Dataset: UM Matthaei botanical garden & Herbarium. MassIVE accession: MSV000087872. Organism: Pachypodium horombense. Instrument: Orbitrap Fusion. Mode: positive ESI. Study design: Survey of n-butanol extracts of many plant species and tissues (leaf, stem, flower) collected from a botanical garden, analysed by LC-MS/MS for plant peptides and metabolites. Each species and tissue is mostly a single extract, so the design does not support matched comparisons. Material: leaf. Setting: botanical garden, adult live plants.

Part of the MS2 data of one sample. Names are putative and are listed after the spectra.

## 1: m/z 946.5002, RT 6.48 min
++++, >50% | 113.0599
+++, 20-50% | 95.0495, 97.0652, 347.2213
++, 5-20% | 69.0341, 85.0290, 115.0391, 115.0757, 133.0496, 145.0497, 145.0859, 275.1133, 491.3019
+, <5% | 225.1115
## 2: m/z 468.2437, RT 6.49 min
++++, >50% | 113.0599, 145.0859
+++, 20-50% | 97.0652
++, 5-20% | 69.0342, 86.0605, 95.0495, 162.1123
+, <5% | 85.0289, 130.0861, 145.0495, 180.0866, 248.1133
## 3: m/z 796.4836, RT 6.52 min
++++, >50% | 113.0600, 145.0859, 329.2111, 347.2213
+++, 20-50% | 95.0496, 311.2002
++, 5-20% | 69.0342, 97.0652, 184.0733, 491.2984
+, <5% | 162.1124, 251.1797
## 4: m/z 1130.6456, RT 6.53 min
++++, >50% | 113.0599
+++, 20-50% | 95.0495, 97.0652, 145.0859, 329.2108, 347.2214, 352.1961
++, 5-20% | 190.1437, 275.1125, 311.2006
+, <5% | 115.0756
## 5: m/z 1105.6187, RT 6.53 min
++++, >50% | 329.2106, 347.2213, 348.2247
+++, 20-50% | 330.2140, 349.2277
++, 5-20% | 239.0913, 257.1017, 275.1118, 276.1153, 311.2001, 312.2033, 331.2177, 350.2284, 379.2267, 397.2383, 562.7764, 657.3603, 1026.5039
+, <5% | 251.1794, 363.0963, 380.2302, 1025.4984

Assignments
1 (946.5002): Likely formula C46H72O19 ([M+NH4]+, ion C46H76NO19+).
Annotated peaks: 69.0341 = C4H5O+; 85.0290 = C4H5O2+; 95.0495 = C6H7O+; 97.0652 = C6H9O+; 113.0599 = C6H9O2+; 115.0391 = C5H7O3+; 115.0757 = C6H11O2+; 133.0496 = C5H9O4+; 145.0497 = C6H9O4+; 145.0859 = C7H13O3+; 225.1115 = C12H17O4+; 275.1133 = C12H19O7+; 347.2213 = C21H31O4+; 491.3019 = C28H43O7+
2 (468.2437): Composition C20H38NO11+; not identified further. Likely class: Organooxygen compounds.
Annotated peaks: 69.0342 = C4H5O+; 85.0289 = C4H5O2+; 95.0495 = C6H7O+; 97.0652 = C6H9O+; 113.0599 = C6H9O2+; 145.0495 = C6H9O4+; 145.0859 = C7H13O3+; 162.1123 = C7H16NO3+; 180.0866 = C6H14NO5+; 248.1133 = C10H18NO6+
3 (796.4836): Likely formula C42H66O13 ([M+NH4]+, ion C42H70NO13+).
Annotated peaks: 69.0342 = C4H5O+; 95.0496 = C6H7O+; 97.0652 = C6H9O+; 113.0600 = C6H9O2+; 145.0859 = C7H13O3+; 162.1124 = C7H16NO3+; 251.1797 = C19H23+; 311.2002 = C21H27O2+; 329.2111 = C21H29O3+; 347.2213 = C21H31O4+; 491.2984 = C28H43O7+
4 (1130.6456): Composition C57H96NO21+; not identified further.
Annotated peaks: 95.0495 = C6H7O+; 97.0652 = C6H9O+; 113.0599 = C6H9O2+; 115.0756 = C6H11O2+; 145.0859 = C7H13O3+; 190.1437 = C9H20NO3+; 275.1125 = C12H19O7+; 311.2006 = C21H27O2+; 329.2108 = C21H29O3+; 347.2214 = C21H31O4+; 352.1961 = C15H30NO8+
5 (1105.6187): Unassigned.
